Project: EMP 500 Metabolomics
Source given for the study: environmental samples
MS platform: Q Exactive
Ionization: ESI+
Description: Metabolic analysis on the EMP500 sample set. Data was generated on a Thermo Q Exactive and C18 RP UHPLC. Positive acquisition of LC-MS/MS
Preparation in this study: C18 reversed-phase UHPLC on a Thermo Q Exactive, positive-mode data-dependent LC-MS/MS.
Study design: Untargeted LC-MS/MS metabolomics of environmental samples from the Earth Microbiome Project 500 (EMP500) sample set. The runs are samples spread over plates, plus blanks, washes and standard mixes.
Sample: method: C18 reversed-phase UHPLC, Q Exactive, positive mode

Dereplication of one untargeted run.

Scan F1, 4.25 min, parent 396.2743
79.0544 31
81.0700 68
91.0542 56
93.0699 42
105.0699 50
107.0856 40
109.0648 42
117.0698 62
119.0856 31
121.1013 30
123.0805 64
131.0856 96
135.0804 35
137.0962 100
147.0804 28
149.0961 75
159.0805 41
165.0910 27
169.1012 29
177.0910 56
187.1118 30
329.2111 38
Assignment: Ion C22H38NO5+, likely [M+NH4]+ of C22H34O5; structure open. (p = 0.87).
Peak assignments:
  79.0544 C6H7+
  81.0700 C6H9+
  91.0542 C7H7+
  93.0699 C7H9+
  105.0699 C8H9+
  107.0856 C8H11+
  109.0648 C7H9O+
  117.0698 C9H9+
  119.0856 C9H11+
  121.1013 C9H13+
  123.0805 C8H11O+
  131.0856 C10H11+
  135.0804 C9H11O+
  137.0962 C9H13O+
  147.0804 C10H11O+
  149.0961 C10H13O+
  159.0805 C11H11O+
  165.0910 C10H13O2+
  169.1012 C13H13+
  177.0910 C11H13O2+
  187.1118 C13H15O+
  329.2111 C21H29O3+ (loss of CH9NO2)

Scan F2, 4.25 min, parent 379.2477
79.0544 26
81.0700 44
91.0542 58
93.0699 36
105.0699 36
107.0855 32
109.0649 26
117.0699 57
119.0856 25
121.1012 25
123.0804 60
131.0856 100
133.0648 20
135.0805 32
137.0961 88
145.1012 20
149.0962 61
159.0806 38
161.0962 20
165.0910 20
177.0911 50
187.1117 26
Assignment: Ion C22H35O5+, likely [M+H]+ of C22H34O5; structure open. (p = 0.82).
Peak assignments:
  79.0544 C6H7+
  81.0700 C6H9+
  91.0542 C7H7+
  93.0699 C7H9+
  105.0699 C8H9+
  107.0855 C8H11+
  109.0649 C7H9O+
  117.0699 C9H9+
  119.0856 C9H11+
  121.1012 C9H13+
  123.0804 C8H11O+
  131.0856 C10H11+
  133.0648 C9H9O+
  135.0805 C9H11O+
  137.0961 C9H13O+
  145.1012 C11H13+
  149.0962 C10H13O+
  159.0806 C11H11O+
  161.0962 C11H13O+
  165.0910 C10H13O2+
  177.0911 C11H13O2+
  187.1117 C13H15O+

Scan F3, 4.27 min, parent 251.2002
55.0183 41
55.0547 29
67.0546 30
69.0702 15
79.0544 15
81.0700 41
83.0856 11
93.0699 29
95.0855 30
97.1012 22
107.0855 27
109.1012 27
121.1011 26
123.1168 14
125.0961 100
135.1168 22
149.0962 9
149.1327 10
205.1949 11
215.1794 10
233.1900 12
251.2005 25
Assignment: Composition C16H27O2+; not identified further. (p = 1.00).
Peak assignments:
  55.0183 C3H3O+
  55.0547 C4H7+
  67.0546 C5H7+
  69.0702 C5H9+
  79.0544 C6H7+
  81.0700 C6H9+
  83.0856 C6H11+
  93.0699 C7H9+
  95.0855 C7H11+
  97.1012 C7H13+
  107.0855 C8H11+
  109.1012 C8H13+
  121.1011 C9H13+
  123.1168 C9H15+
  125.0961 C8H13O+
  135.1168 C10H15+
  149.0962 C10H13O+
  149.1327 C11H17+
  205.1949 C15H25+ (loss of CH2O2)
  215.1794 C16H23+ (loss of 2 H2O)
  233.1900 C16H25O+ (loss of H2O)
  251.2005 C16H27O2+ (precursor)

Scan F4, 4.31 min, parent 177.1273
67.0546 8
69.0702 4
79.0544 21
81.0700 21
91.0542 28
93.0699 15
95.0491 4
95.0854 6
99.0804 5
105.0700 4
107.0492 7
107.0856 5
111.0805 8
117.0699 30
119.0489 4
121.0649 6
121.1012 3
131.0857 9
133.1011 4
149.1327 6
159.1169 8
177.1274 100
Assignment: Composition C12H17O+; not identified further. (p = 1.00).
Peak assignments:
  67.0546 C5H7+
  69.0702 C5H9+
  79.0544 C6H7+ (loss of C6H10O)
  81.0700 C6H9+ (loss of C6H8O)
  91.0542 C7H7+ (loss of C5H10O)
  93.0699 C7H9+ (loss of C5H8O)
  95.0491 C6H7O+ (loss of C6H10)
  95.0854 C7H11+ (loss of C5H6O)
  99.0804 C6H11O+ (loss of C6H6)
  105.0700 C8H9+ (loss of C4H8O)
  107.0492 C7H7O+ (loss of C5H10)
  107.0856 C8H11+ (loss of C4H6O)
  111.0805 C7H11O+ (loss of C5H6)
  117.0699 C9H9+ (loss of C3H8O)
  119.0489 C8H7O+ (loss of C4H10)
  121.0649 C8H9O+ (loss of C4H8)
  121.1012 C9H13+ (loss of C3H4O)
  131.0857 C10H11+ (loss of C2H6O)
  133.1011 C10H13+ (loss of C2H4O)
  149.1327 C11H17+ (loss of CO)
  159.1169 C12H15+ (loss of H2O)
  177.1274 C12H17O+ (precursor)

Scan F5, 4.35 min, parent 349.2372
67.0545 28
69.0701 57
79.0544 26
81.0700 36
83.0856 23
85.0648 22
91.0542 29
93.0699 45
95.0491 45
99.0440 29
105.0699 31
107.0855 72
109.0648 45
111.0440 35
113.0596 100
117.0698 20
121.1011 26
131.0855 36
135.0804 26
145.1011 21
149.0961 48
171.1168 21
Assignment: Best ion formula, uncertain: C21H33O4+. (p = 0.79).
Peak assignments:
  67.0545 C5H7+
  69.0701 C5H9+
  79.0544 C6H7+
  81.0700 C6H9+
  83.0856 C6H11+
  85.0648 C5H9O+
  91.0542 C7H7+
  93.0699 C7H9+
  95.0491 C6H7O+
  99.0440 C5H7O2+
  105.0699 C8H9+
  107.0855 C8H11+
  109.0648 C7H9O+
  111.0440 C6H7O2+
  113.0596 C6H9O2+
  117.0698 C9H9+
  121.1011 C9H13+
  131.0855 C10H11+
  135.0804 C9H11O+
  145.1011 C11H13+
  149.0961 C10H13O+
  171.1168 C13H15+

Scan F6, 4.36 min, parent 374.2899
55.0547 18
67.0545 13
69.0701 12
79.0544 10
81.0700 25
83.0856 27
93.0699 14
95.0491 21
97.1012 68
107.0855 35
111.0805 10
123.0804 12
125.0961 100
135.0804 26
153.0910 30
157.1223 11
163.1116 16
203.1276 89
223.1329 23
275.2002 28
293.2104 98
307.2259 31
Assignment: Ion C20H40NO5+, likely [M+NH4]+ of C20H36O5; structure open. Class: Fatty Acyls. (p = 0.96).
Peak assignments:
  55.0547 C4H7+
  67.0545 C5H7+
  69.0701 C5H9+
  79.0544 C6H7+
  81.0700 C6H9+
  83.0856 C6H11+
  93.0699 C7H9+
  95.0491 C6H7O+
  97.1012 C7H13+
  107.0855 C8H11+
  111.0805 C7H11O+
  123.0804 C8H11O+
  125.0961 C8H13O+
  135.0804 C9H11O+
  153.0910 C9H13O2+
  157.1223 C9H17O2+
  163.1116 C11H15O+
  203.1276 C10H19O4+
  275.2002 C18H27O2+ (loss of C2H13NO3)
  293.2104 C18H29O3+ (loss of C2H11NO2)
  307.2259 C19H31O3+ (loss of CH9NO2)
Chance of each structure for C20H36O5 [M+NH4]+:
  CCCCCC(O)C(C=CC(=O)CCCCCCCC(=O)OC)OC (in silico) (6%)
  methyl 9-hydroxy-10-methoxy-13-oxooctadec-11-enoate, CCCCCC(=O)C=CC(OC)C(O)CCCCCCCC(=O)OC (4%)
  other (90%)

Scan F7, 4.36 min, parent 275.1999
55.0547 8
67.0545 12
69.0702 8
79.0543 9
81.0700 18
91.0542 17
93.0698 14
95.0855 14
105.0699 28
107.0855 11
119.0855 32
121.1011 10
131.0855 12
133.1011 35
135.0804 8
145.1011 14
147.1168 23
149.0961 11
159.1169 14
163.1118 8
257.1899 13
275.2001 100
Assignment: Composition C18H27O2+; not identified further. May be an in-source fragment. (p = 1.00).
Peak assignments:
  55.0547 C4H7+
  67.0545 C5H7+
  69.0702 C5H9+
  79.0543 C6H7+
  81.0700 C6H9+
  91.0542 C7H7+
  93.0698 C7H9+
  95.0855 C7H11+
  105.0699 C8H9+
  107.0855 C8H11+
  119.0855 C9H11+
  121.1011 C9H13+
  131.0855 C10H11+
  133.1011 C10H13+
  135.0804 C9H11O+
  145.1011 C11H13+
  147.1168 C11H15+
  149.0961 C10H13O+
  159.1169 C12H15+
  163.1118 C11H15O+
  257.1899 C18H25O+ (loss of H2O)
  275.2001 C18H27O2+ (precursor)

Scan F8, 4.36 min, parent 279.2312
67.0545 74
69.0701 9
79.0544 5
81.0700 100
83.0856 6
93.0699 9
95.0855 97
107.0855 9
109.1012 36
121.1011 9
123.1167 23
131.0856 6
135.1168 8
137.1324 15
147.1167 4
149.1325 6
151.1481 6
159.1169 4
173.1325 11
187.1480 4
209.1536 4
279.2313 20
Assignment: Composition C18H31O2+; not identified further. (p = 1.00).
Peak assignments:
  67.0545 C5H7+
  69.0701 C5H9+
  79.0544 C6H7+
  81.0700 C6H9+
  83.0856 C6H11+
  93.0699 C7H9+
  95.0855 C7H11+
  107.0855 C8H11+
  109.1012 C8H13+
  121.1011 C9H13+
  123.1167 C9H15+
  131.0856 C10H11+
  135.1168 C10H15+
  137.1324 C10H17+
  147.1167 C11H15+
  149.1325 C11H17+
  151.1481 C11H19+
  209.1536 C13H21O2+ (loss of C5H10)
  279.2313 C18H31O2+ (precursor)

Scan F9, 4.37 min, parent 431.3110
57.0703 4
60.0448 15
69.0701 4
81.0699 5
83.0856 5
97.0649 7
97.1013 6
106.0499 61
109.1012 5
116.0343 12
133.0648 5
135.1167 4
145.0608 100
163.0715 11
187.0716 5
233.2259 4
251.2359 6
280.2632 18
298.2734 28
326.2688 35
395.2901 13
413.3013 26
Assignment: Ion C22H43N2O6+, likely [M+H]+ of C22H42N2O6; structure open. (p = 0.99).
Peak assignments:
  57.0703 C4H9+
  60.0448 C2H6NO+
  69.0701 C5H9+
  81.0699 C6H9+
  83.0856 C6H11+
  97.0649 C6H9O+
  97.1013 C7H13+
  106.0499 C3H8NO3+
  109.1012 C8H13+
  116.0343 C4H6NO3+
  133.0648 C9H9O+
  135.1167 C10H15+
  145.0608 C5H9N2O3+
  163.0715 C5H11N2O4+
  187.0716 C7H11N2O4+
  233.2259 C17H29+
  251.2359 C17H31O+
  280.2632 C18H34NO+
  298.2734 C18H36NO2+
  326.2688 C19H36NO3+
  395.2901 C22H39N2O4+ (loss of 2 H2O)
  413.3013 C22H41N2O5+ (loss of H2O)
Chance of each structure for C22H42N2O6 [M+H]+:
  N-3-hydroxy-13-methyl-hexadecanoyl glycyl-serine, CC(C)CCCCCCCCCCCC(O)CC(=O)NCC(=O)NC(CO)C(=O)O (30%)
  CCCCCCCCCCCCCCC(O)CC(=O)NCC(=O)NC(CO)C(=O)O (in silico) (3%)
  CCCC(C)CCCCCCCCCC(O)CC(=O)NCC(=O)NC(CO)C(=O)O (3%)
  other (64%)

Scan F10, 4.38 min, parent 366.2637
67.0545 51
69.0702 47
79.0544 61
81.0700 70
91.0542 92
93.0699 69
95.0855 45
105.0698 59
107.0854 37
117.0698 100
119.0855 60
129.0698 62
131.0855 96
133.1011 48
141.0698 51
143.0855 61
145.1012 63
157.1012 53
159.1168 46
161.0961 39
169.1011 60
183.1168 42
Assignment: Composition C21H36NO4+; not identified further. (p = 1.00).
Peak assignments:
  67.0545 C5H7+
  69.0702 C5H9+
  79.0544 C6H7+
  81.0700 C6H9+
  91.0542 C7H7+
  93.0699 C7H9+
  95.0855 C7H11+
  105.0698 C8H9+
  107.0854 C8H11+
  117.0698 C9H9+
  119.0855 C9H11+
  129.0698 C10H9+
  131.0855 C10H11+
  133.1011 C10H13+
  141.0698 C11H9+
  143.0855 C11H11+
  145.1012 C11H13+
  157.1012 C12H13+
  159.1168 C12H15+
  161.0961 C11H13O+
  169.1011 C13H13+
  183.1168 C14H15+

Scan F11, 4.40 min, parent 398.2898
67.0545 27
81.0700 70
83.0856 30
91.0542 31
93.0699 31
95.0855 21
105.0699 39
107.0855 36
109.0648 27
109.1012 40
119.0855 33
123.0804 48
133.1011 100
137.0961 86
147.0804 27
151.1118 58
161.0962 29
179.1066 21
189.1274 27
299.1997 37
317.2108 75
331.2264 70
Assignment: Ion C22H40NO5+, likely [M+NH4]+ of C22H36O5; structure open. (p = 0.98).
Peak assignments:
  67.0545 C5H7+
  81.0700 C6H9+
  83.0856 C6H11+
  91.0542 C7H7+
  93.0699 C7H9+
  95.0855 C7H11+
  105.0699 C8H9+
  107.0855 C8H11+
  109.0648 C7H9O+
  109.1012 C8H13+
  119.0855 C9H11+
  123.0804 C8H11O+
  133.1011 C10H13+
  137.0961 C9H13O+
  147.0804 C10H11O+
  151.1118 C10H15O+
  161.0962 C11H13O+
  179.1066 C11H15O2+
  189.1274 C13H17O+
  299.1997 C20H27O2+ (loss of C2H13NO3)
  317.2108 C20H29O3+ (loss of C2H11NO2)
  331.2264 C21H31O3+ (loss of CH9NO2)
Chance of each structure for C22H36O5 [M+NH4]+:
  CC=CC=CCCCCCCCCCC1(OC)C=CC(CC(=O)OC)OO1 (5%)
  CCCCCC(=CC(=O)C1CCC(=O)C1CCCCCCC(=O)OC)OC (5%)
  other (90%)

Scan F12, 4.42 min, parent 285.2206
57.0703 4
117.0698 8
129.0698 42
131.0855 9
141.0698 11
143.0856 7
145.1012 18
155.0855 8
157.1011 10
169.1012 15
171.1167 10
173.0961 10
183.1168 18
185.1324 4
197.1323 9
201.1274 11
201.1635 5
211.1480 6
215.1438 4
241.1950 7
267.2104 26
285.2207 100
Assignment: Composition C20H29O+; not identified further. (p = 1.00).
Peak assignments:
  57.0703 C4H9+
  117.0698 C9H9+
  129.0698 C10H9+
  131.0855 C10H11+
  141.0698 C11H9+
  143.0856 C11H11+
  145.1012 C11H13+
  155.0855 C12H11+
  157.1011 C12H13+
  169.1012 C13H13+
  171.1167 C13H15+
  173.0961 C12H13O+
  183.1168 C14H15+
  185.1324 C14H17+
  197.1323 C15H17+ (loss of C5H12O)
  201.1274 C14H17O+ (loss of C6H12)
  201.1635 C15H21+ (loss of C5H8O)
  211.1480 C16H19+ (loss of C4H10O)
  215.1438 C15H19O+ (loss of C5H10)
  241.1950 C18H25+ (loss of C2H4O)
  267.2104 C20H27+ (loss of H2O)
  285.2207 C20H29O+ (precursor)

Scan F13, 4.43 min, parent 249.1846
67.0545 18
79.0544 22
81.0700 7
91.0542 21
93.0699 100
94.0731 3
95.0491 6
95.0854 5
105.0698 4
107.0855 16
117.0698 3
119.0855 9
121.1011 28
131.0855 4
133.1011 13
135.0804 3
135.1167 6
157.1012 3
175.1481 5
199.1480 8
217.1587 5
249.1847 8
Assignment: Composition C16H25O2+; not identified further. (p = 1.00).
Peak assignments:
  67.0545 C5H7+
  79.0544 C6H7+
  81.0700 C6H9+
  91.0542 C7H7+
  93.0699 C7H9+
  95.0491 C6H7O+
  95.0854 C7H11+
  105.0698 C8H9+
  107.0855 C8H11+
  119.0855 C9H11+
  121.1011 C9H13+
  131.0855 C10H11+
  133.1011 C10H13+
  135.1167 C10H15+
  175.1481 C13H19+ (loss of C3H6O2)
  199.1480 C15H19+ (loss of CH6O2)
  217.1587 C15H21O+ (loss of CH4O)
  249.1847 C16H25O2+ (precursor)

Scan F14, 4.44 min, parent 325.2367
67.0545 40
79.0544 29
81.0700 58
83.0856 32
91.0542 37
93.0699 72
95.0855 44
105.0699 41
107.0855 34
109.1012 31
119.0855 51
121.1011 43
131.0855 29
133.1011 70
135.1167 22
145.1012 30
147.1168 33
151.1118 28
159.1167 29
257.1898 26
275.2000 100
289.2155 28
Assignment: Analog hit: FA 18:2;O3 | [M+H-H2O]+ | delta +14.0157 | +CH2. 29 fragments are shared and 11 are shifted. That gives C19H33O4+. Likely change: one more CH2 (methylated form or homolog). The link is tentative.
Peak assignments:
  67.0545 C5H7+
  79.0544 C6H7+
  81.0700 C6H9+
  83.0856 C6H11+
  91.0542 C7H7+
  93.0699 C7H9+
  95.0855 C7H11+
  105.0699 C8H9+
  107.0855 C8H11+
  109.1012 C8H13+
  119.0855 C9H11+
  121.1011 C9H13+
  131.0855 C10H11+
  133.1011 C10H13+
  135.1167 C10H15+
  145.1012 C11H13+
  147.1168 C11H15+
  151.1118 C10H15O+
  159.1167 C12H15+
  257.1898 C18H25O+ (loss of CH8O3)
  275.2000 C18H27O2+ (loss of CH6O2)
  289.2155 C19H29O2+ (loss of 2 H2O)

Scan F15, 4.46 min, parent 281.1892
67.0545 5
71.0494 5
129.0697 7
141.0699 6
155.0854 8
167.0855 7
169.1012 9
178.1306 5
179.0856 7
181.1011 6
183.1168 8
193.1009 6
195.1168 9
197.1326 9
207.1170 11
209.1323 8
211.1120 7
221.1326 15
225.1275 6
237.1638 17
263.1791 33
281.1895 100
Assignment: Composition C20H25O+; not identified further. (p = 0.99).
Peak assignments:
  67.0545 C5H7+
  71.0494 C4H7O+
  129.0697 C10H9+
  141.0699 C11H9+
  155.0854 C12H11+
  167.0855 C13H11+
  169.1012 C13H13+
  179.0856 C14H11+
  181.1011 C14H13+
  183.1168 C14H15+ (loss of C6H10O)
  193.1009 C15H13+ (loss of C5H12O)
  195.1168 C15H15+ (loss of C5H10O)
  197.1326 C15H17+ (loss of C5H8O)
  207.1170 C16H15+ (loss of C4H10O)
  209.1323 C16H17+ (loss of C4H8O)
  211.1120 C15H15O+ (loss of C5H10)
  221.1326 C17H17+ (loss of C3H8O)
  225.1275 C16H17O+ (loss of C4H8)
  237.1638 C18H21+ (loss of C2H4O)
  263.1791 C20H23+ (loss of H2O)
  281.1895 C20H25O+ (precursor)

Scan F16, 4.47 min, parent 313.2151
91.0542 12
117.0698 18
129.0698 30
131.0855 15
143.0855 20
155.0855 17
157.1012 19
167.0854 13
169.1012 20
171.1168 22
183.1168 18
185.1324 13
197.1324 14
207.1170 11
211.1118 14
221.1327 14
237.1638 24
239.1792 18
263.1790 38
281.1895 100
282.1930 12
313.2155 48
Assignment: Composition C21H29O2+; not identified further. (p = 1.00).
Peak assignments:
  91.0542 C7H7+
  117.0698 C9H9+
  129.0698 C10H9+
  131.0855 C10H11+
  143.0855 C11H11+
  155.0855 C12H11+
  157.1012 C12H13+
  167.0854 C13H11+
  169.1012 C13H13+
  171.1168 C13H15+
  183.1168 C14H15+
  185.1324 C14H17+
  197.1324 C15H17+
  211.1118 C15H15O+
  237.1638 C18H21+ (loss of C3H8O2)
  239.1792 C18H23+ (loss of C3H6O2)
  263.1790 C20H23+ (loss of CH6O2)
  281.1895 C20H25O+ (loss of CH4O)
  313.2155 C21H29O2+ (precursor)

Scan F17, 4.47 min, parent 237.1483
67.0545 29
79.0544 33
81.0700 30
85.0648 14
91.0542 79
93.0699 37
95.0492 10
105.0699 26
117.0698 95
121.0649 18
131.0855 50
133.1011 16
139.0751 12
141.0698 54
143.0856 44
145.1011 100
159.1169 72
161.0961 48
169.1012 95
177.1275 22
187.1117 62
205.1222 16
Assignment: Composition C14H21O3+; not identified further. (p = 1.00).
Peak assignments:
  67.0545 C5H7+
  79.0544 C6H7+
  81.0700 C6H9+
  85.0648 C5H9O+
  91.0542 C7H7+
  93.0699 C7H9+
  95.0492 C6H7O+
  105.0699 C8H9+
  117.0698 C9H9+
  121.0649 C8H9O+
  131.0855 C10H11+
  133.1011 C10H13+
  139.0751 C8H11O2+ (loss of C6H10O)
  141.0698 C11H9+ (loss of C3H12O3)
  143.0856 C11H11+ (loss of C3H10O3)
  145.1011 C11H13+ (loss of C3H8O3)
  159.1169 C12H15+ (loss of C2H6O3)
  161.0961 C11H13O+ (loss of C3H8O2)
  169.1012 C13H13+ (loss of CH8O3)
  177.1275 C12H17O+ (loss of C2H4O2)
  187.1117 C13H15O+ (loss of CH6O2)
  205.1222 C13H17O2+ (loss of CH4O)

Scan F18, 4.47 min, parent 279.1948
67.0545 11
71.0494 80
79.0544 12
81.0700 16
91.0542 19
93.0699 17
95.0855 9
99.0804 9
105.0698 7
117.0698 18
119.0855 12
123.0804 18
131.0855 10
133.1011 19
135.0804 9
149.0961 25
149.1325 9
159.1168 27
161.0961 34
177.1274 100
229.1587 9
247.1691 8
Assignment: Composition C17H27O3+; not identified further. (p = 1.00).
Peak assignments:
  67.0545 C5H7+
  71.0494 C4H7O+
  79.0544 C6H7+
  81.0700 C6H9+
  91.0542 C7H7+
  93.0699 C7H9+
  95.0855 C7H11+
  99.0804 C6H11O+
  105.0698 C8H9+
  117.0698 C9H9+
  119.0855 C9H11+
  123.0804 C8H11O+
  131.0855 C10H11+
  133.1011 C10H13+
  135.0804 C9H11O+
  149.0961 C10H13O+
  149.1325 C11H17+
  159.1168 C12H15+
  161.0961 C11H13O+
  177.1274 C12H17O+
  229.1587 C16H21O+ (loss of CH6O2)
  247.1691 C16H23O2+ (loss of CH4O)

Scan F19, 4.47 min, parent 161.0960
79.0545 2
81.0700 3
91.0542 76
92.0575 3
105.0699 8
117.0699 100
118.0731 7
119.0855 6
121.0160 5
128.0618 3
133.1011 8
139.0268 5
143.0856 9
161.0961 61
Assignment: Composition C11H13O+; not identified further. May be an in-source fragment. (p = 1.00) May be an in-source fragment of F17.
Peak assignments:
  91.0542 C7H7+ (loss of C4H6O)
  105.0699 C8H9+ (loss of C3H4O)
  117.0699 C9H9+ (loss of C2H4O)
  119.0855 C9H11+ (loss of C2H2O)
  133.1011 C10H13+ (loss of CO)
  143.0856 C11H11+ (loss of H2O)
  161.0961 C11H13O+ (precursor)

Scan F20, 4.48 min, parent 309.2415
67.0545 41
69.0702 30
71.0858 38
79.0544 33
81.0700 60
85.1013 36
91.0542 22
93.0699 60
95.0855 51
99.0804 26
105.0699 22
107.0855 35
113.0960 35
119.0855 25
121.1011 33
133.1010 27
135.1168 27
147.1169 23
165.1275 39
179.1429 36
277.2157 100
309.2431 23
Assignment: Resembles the [M+H]+ spectrum of FA 18:3;O (m/z 295.2268); the precursor differs by +CH2. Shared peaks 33, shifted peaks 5. So [M+H]+ of C19H32O3. Reads as one more CH2 (methylated form or homolog). The link is tentative.
Peak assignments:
  67.0545 C5H7+
  69.0702 C5H9+
  71.0858 C5H11+
  79.0544 C6H7+
  81.0700 C6H9+
  85.1013 C6H13+
  91.0542 C7H7+
  93.0699 C7H9+
  95.0855 C7H11+
  99.0804 C6H11O+
  105.0699 C8H9+
  107.0855 C8H11+
  113.0960 C7H13O+
  119.0855 C9H11+
  121.1011 C9H13+
  133.1010 C10H13+
  135.1168 C10H15+
  147.1169 C11H15+
  165.1275 C11H17O+
  179.1429 C12H19O+
  277.2157 C18H29O2+ (loss of CH4O)
  309.2431 C19H33O3+ (precursor)

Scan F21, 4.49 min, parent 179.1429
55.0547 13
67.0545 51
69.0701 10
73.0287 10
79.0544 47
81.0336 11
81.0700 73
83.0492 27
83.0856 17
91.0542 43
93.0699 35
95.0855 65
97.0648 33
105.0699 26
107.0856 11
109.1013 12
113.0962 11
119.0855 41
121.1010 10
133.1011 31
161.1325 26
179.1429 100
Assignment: Composition C12H19O+; not identified further. (p = 1.00).
Peak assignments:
  55.0547 C4H7+
  67.0545 C5H7+
  69.0701 C5H9+
  79.0544 C6H7+
  81.0336 C5H5O+ (loss of C7H14)
  81.0700 C6H9+ (loss of C6H10O)
  83.0492 C5H7O+ (loss of C7H12)
  83.0856 C6H11+ (loss of C6H8O)
  91.0542 C7H7+ (loss of C5H12O)
  93.0699 C7H9+ (loss of C5H10O)
  95.0855 C7H11+ (loss of C5H8O)
  97.0648 C6H9O+ (loss of C6H10)
  105.0699 C8H9+ (loss of C4H10O)
  107.0856 C8H11+ (loss of C4H8O)
  109.1013 C8H13+ (loss of C4H6O)
  113.0962 C7H13O+ (loss of C5H6)
  119.0855 C9H11+ (loss of C3H8O)
  121.1010 C9H13+ (loss of C3H6O)
  133.1011 C10H13+ (loss of C2H6O)
  161.1325 C12H17+ (loss of H2O)
  179.1429 C12H19O+ (precursor)

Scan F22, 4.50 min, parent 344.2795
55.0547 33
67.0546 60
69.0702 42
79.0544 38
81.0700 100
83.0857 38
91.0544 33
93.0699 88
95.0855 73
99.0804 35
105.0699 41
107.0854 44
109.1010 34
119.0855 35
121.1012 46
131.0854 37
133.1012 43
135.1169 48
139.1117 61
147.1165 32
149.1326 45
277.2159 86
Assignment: Composition C19H38NO4+; not identified further. (p = 1.00).
Peak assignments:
  55.0547 C4H7+
  67.0546 C5H7+
  69.0702 C5H9+
  79.0544 C6H7+
  81.0700 C6H9+
  83.0857 C6H11+
  91.0544 C7H7+
  93.0699 C7H9+
  95.0855 C7H11+
  99.0804 C6H11O+
  105.0699 C8H9+
  107.0854 C8H11+
  109.1010 C8H13+
  119.0855 C9H11+
  121.1012 C9H13+
  131.0854 C10H11+
  133.1012 C10H13+
  135.1169 C10H15+
  139.1117 C9H15O+
  147.1165 C11H15+
  149.1326 C11H17+
  277.2159 C18H29O2+ (loss of CH9NO2)

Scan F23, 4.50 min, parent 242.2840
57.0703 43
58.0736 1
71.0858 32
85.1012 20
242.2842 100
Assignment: Composition C16H36N+; not identified further. (p = 1.00).
Peak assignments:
  57.0703 C4H9+
  71.0858 C5H11+
  85.1012 C6H13+
  242.2842 C16H36N+ (precursor)

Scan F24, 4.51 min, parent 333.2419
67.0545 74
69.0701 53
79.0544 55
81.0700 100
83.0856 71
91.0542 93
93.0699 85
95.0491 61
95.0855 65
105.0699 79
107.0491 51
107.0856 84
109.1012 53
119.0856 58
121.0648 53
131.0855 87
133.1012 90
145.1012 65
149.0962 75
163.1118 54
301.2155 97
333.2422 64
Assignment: Composition C21H33O3+; not identified further. (p = 1.00).
Peak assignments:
  67.0545 C5H7+
  69.0701 C5H9+
  79.0544 C6H7+
  81.0700 C6H9+
  83.0856 C6H11+
  91.0542 C7H7+
  93.0699 C7H9+
  95.0491 C6H7O+
  95.0855 C7H11+
  105.0699 C8H9+
  107.0491 C7H7O+
  107.0856 C8H11+
  109.1012 C8H13+
  119.0856 C9H11+
  121.0648 C8H9O+
  131.0855 C10H11+
  133.1012 C10H13+
  145.1012 C11H13+
  149.0962 C10H13O+
  163.1118 C11H15O+
  301.2155 C20H29O2+ (loss of CH4O)
  333.2422 C21H33O3+ (precursor)

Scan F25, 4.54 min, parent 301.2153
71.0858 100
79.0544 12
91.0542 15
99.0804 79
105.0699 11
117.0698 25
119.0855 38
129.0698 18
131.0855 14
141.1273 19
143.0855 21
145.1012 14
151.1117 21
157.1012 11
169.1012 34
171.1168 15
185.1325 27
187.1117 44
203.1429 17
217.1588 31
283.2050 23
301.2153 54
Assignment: Composition C20H29O2+; not identified further. (p = 0.99).
Peak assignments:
  71.0858 C5H11+
  79.0544 C6H7+
  91.0542 C7H7+
  99.0804 C6H11O+
  105.0699 C8H9+
  117.0698 C9H9+
  119.0855 C9H11+
  129.0698 C10H9+
  131.0855 C10H11+
  141.1273 C9H17O+
  143.0855 C11H11+
  145.1012 C11H13+
  151.1117 C10H15O+
  157.1012 C12H13+
  169.1012 C13H13+
  171.1168 C13H15+
  185.1325 C14H17+
  187.1117 C13H15O+
  203.1429 C14H19O+ (loss of C6H10O)
  217.1588 C15H21O+ (loss of C5H8O)
  283.2050 C20H27O+ (loss of H2O)
  301.2153 C20H29O2+ (precursor)
